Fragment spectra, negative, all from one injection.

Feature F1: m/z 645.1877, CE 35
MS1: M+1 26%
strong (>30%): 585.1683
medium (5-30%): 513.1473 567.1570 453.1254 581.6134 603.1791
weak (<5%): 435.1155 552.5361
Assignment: Precursor ion composition C24H37O20-; no structure assigned. Retention 25.7 min.
Peaks:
  453.1254 C17H25O14-
  513.1473 C19H29O16-
  567.1570 C22H31O17-
  585.1683 C22H33O18-
  603.1791 C22H35O19-

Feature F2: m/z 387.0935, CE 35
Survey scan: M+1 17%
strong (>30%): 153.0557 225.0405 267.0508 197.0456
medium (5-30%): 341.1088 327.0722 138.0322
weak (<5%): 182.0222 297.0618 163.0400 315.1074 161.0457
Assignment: Best formula C16H20O11 as [M-H]-; not identified further. Retention 26.1 min.
Peaks:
  153.0557 C8H9O3-
  197.0456 C9H9O5-
  225.0405 C10H9O6-
  267.0508 C12H11O7-
  327.0722 C14H15O9-

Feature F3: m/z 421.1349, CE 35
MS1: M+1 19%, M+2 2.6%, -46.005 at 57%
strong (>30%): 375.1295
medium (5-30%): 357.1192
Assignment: Ion formula C17H25O12-; adduct and structure open. Retention 26.4 min.
Peaks:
  357.1192 C16H21O9-
  375.1295 C16H23O10-

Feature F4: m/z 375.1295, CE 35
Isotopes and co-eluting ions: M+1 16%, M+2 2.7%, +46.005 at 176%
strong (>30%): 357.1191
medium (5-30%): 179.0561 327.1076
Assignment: Ion formula C16H23O10-; adduct and structure open. Retention 26.4 min.
Peaks:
  179.0561 C6H11O6-
  327.1076 C15H19O8-
  357.1191 C16H21O9-

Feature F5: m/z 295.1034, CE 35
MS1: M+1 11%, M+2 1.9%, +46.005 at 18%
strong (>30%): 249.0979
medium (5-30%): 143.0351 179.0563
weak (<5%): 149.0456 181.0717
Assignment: Ion formula C11H19O9-; adduct and structure open. Retention 26.6 min.
Peaks:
  143.0351 C6H7O4-
  179.0563 C6H11O6-
  249.0979 C10H17O7-

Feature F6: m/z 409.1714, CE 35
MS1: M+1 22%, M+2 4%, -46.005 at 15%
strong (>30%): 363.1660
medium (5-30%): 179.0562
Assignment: Ion formula C17H29O11-; adduct and structure open. Retention 27.3 min.
Peaks:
  179.0562 C6H11O6-
  363.1660 C16H27O9-

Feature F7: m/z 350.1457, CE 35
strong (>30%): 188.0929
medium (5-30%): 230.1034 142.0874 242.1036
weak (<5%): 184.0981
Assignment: Tentative composition C14H24NO9-. Retention 27.6 min.
Peaks:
  142.0874 C7H12NO2-
  184.0981 C9H14NO3-
  188.0929 C8H14NO4-
  230.1034 C10H16NO5-
  242.1036 C11H16NO5-

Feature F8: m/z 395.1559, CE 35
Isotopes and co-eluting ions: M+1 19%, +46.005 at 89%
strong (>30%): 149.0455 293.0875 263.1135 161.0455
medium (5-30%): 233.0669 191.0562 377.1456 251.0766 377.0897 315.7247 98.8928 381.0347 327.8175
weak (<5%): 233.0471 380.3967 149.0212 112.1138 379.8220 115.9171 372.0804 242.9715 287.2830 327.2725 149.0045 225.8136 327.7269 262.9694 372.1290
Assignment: Ion formula C16H27O11-; adduct and structure open. Retention 27.7 min.
Peaks:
  149.0455 C5H9O5-
  161.0455 C6H9O5-
  191.0562 C7H11O6-
  233.0669 C9H13O7-
  251.0766 C9H15O8-
  263.1135 C11H19O7-
  293.0875 C11H17O9-
  377.1456 C16H25O10-

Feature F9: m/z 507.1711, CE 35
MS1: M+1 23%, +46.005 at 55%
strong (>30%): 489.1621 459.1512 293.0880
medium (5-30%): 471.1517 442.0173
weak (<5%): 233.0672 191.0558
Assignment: Ion C21H31O14-, likely [M-H]- of C21H32O14; structure open. Retention 28.0 min.
Peaks:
  233.0672 C9H13O7-
  293.0880 C11H17O9-
  459.1512 C20H27O12-
  471.1517 C21H27O12-
  489.1621 C21H29O13-

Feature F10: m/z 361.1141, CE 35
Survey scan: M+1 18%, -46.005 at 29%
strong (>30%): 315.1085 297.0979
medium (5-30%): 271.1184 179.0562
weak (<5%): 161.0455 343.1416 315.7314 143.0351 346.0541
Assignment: Tentative composition C15H21O10-. Retention 28.3 min.
Peaks:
  161.0455 C6H9O5-
  179.0562 C6H11O6-
  271.1184 C13H19O6-
  297.0979 C14H17O7-
  315.1085 C14H19O8-

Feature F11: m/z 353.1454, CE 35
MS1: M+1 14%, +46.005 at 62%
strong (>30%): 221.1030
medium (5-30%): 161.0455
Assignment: Ion formula C14H25O10-; adduct and structure open. Class: Organooxygen compounds. Retention 29.2 min.
Peaks:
  161.0455 C6H9O5-
  221.1030 C9H17O6-

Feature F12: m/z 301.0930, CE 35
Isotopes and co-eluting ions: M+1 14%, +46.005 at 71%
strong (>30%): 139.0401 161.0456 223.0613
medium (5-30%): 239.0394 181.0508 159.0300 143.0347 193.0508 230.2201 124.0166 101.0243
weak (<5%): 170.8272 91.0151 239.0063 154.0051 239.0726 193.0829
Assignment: Ion formula C13H17O8-; adduct and structure open. Retention 29.4 min.
Peaks:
  101.0243 C4H5O3-
  139.0401 C7H7O3-
  143.0347 C6H7O4-
  159.0300 C6H7O5-
  161.0456 C6H9O5-
  181.0508 C9H9O4-
  193.0508 C10H9O4-
  223.0613 C11H11O5-

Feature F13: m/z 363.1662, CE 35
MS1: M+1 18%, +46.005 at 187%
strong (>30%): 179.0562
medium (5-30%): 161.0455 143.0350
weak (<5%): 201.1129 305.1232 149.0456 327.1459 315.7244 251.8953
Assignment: Ion formula C16H27O9-; adduct and structure open. Retention 29.4 min.
Peaks:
  143.0350 C6H7O4-
  149.0456 C5H9O5-
  161.0455 C6H9O5-
  179.0562 C6H11O6-
  201.1129 C10H17O4-
  305.1232 C13H21O8-
  327.1459 C16H23O7-

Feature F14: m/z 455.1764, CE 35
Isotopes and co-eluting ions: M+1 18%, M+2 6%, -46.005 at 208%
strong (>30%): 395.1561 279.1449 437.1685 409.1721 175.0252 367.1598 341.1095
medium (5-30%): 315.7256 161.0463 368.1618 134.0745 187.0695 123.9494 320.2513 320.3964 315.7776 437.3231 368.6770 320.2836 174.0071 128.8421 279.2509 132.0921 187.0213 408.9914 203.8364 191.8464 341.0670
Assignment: Ion formula C18H31O13-; adduct and structure open. Retention 29.5 min.
Peaks:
  134.0745 C9H10O-•
  161.0463 C6H9O5-
  175.0252 C6H7O6-
  279.1449 C12H23O7-
  341.1095 C12H21O11-
  367.1598 C15H27O10-
  395.1561 C16H27O11-
  409.1721 C17H29O11-
  437.1685 C18H29O12-

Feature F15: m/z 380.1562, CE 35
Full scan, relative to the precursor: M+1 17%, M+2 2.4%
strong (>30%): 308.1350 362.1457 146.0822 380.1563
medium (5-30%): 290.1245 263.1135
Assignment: Ion C15H26NO10-, likely [M-H]- of C15H27NO10; structure open. Retention 30.0 min.
Peaks:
  146.0822 C6H12NO3-
  263.1135 C11H19O7-
  290.1245 C12H20NO7-
  308.1350 C12H22NO8-
  362.1457 C15H24NO9-
  380.1563 precursor
Possible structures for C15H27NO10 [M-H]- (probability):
  CC(C)(COC1OC(CO)C(O)C(O)C1O)C(O)C(=O)NCCC(=O)O: 0.08
  O=C(O)CCOCC(COCCC(=O)O)(COCCC(=O)O)NCCO: 0.07
  not listed: 0.85

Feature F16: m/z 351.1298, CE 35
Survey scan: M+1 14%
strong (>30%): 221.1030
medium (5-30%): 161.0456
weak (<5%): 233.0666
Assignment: Ion formula C14H23O10-; adduct and structure open. Retention 30.4 min.
Peaks:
  161.0456 C6H9O5-
  221.1030 C9H17O6-

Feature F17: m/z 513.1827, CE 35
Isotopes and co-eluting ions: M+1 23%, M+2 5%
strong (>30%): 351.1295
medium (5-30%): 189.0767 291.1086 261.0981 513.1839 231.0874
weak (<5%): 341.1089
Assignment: Ion formula C20H33O15-; adduct and structure open. Retention 30.7 min.
Peaks:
  189.0767 C8H13O5-
  231.0874 C10H15O6-
  261.0981 C11H17O7-
  291.1086 C12H19O8-
  351.1295 C14H23O10-
  513.1839 precursor

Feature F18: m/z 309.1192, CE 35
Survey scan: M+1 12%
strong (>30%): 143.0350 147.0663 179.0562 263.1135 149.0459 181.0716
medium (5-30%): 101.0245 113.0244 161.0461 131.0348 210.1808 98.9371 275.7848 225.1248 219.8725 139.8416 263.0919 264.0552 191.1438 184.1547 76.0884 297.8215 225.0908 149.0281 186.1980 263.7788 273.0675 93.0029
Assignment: Ion formula C12H21O9-; adduct and structure open. Retention 30.8 min.
Peaks:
  101.0245 C4H5O3-
  113.0244 C5H5O3-
  131.0348 C5H7O4-
  143.0350 C6H7O4-
  147.0663 C6H11O4-
  149.0459 C5H9O5-
  161.0461 C6H9O5-
  179.0562 C6H11O6-
  181.0716 C6H13O6-
  263.1135 C11H19O7-

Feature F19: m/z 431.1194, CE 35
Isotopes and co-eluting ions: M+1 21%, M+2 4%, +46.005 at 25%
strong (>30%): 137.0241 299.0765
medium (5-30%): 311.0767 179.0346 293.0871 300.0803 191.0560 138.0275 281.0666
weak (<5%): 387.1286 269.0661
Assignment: Ion C18H23O12-, likely [M-H]- of C18H24O12; structure open. Retention 30.9 min.
Peaks:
  137.0241 C7H5O3-
  179.0346 C9H7O4-
  191.0560 C7H11O6-
  281.0666 C13H13O7-
  293.0871 C11H17O9-
  299.0765 C13H15O8-
  311.0767 C14H15O8-
  387.1286 C17H23O10-

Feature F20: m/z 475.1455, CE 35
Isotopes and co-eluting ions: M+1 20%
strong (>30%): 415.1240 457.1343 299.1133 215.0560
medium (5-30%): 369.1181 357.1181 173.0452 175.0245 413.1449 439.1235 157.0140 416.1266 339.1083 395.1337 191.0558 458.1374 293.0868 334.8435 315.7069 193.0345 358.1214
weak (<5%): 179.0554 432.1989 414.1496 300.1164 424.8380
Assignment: Ion formula C20H27O13-; adduct and structure open. Class: Organooxygen compounds. Retention 31.5 min.
Peaks:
  157.0140 C6H5O5-
  173.0452 C7H9O5-
  175.0245 C6H7O6-
  179.0554 C6H11O6-
  191.0558 C7H11O6-
  193.0345 C6H9O7-
  215.0560 C9H11O6-
  293.0868 C11H17O9-
  299.1133 C14H19O7-
  339.1083 C16H19O8-
  357.1181 C16H21O9-
  369.1181 C17H21O9-
  395.1337 C19H23O9-
  413.1449 C19H25O10-
  415.1240 C18H23O11-
  439.1235 C20H23O11-
  457.1343 C20H25O12-

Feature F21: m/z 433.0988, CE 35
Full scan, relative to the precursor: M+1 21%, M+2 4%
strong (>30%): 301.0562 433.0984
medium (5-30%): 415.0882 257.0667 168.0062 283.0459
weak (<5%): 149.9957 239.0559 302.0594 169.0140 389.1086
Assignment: Ion C17H21O13-, likely [M-H]- of C17H22O13; structure open. Retention 31.5 min.
Peaks:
  168.0062 C7H4O5-•
  239.0559 C11H11O6-
  257.0667 C11H13O7-
  283.0459 C12H11O8-
  301.0562 C12H13O9-
  415.0882 C17H19O12-
  433.0984 precursor

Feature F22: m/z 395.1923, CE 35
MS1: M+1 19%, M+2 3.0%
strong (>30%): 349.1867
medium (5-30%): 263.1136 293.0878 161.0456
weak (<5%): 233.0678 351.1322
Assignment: Ion formula C17H31O10-; adduct and structure open. Retention 31.7 min.
Peaks:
  161.0456 C6H9O5-
  263.1136 C11H19O7-
  293.0878 C11H17O9-
  349.1867 C16H29O8-

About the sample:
Listed for the study as a whole: Petroselinum crispum, blank sample
Acquired on: LTQ-FT (Thermo Fisher Scientific)
Run details: tissue: shoot; treatment: greenhouse grown, 34S labeled; organism: Petroselinum crispum; cultivar: Paramount
Data set: LC-MS analysis of parsley
Repository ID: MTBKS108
